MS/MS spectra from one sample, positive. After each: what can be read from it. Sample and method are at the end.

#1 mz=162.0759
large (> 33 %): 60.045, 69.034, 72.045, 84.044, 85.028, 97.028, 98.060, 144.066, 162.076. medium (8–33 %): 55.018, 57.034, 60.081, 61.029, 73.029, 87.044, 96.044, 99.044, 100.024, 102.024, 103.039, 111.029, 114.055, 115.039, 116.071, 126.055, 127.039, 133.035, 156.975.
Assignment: Fragment formulas: 85.028 C4H5O2+, 72.045 C3H6NO+. The ion is C6H12NO4+. tR 14 s.

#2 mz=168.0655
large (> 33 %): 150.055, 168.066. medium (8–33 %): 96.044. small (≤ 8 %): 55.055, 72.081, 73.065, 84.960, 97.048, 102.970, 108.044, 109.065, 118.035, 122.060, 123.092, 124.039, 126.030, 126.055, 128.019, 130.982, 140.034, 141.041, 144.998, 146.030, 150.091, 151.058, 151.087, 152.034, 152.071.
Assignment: Fragment formulas: 150.055 C8H8NO2+, 96.044 C5H6NO+. The ion is C8H10NO3+. tR 18 s.

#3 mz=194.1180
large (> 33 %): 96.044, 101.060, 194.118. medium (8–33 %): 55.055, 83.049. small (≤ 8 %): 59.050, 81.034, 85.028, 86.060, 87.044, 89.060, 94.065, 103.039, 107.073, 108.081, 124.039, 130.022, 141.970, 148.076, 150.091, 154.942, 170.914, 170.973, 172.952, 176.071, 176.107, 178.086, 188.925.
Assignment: Fragments: 101.060 C5H9O2+, 96.044 C5H6NO+, 55.055 C4H7+. The ion is C11H16NO2+. tR 20 s.

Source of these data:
Source: Homo sapiens
Acquired on: Q Exactive
Clinical group: schizophrenia
Method: positive mode, Q Exactive
Material: stool
Project: Schizophrenia and aging study
Keywords: Metabolomics, Stool, LC/MS
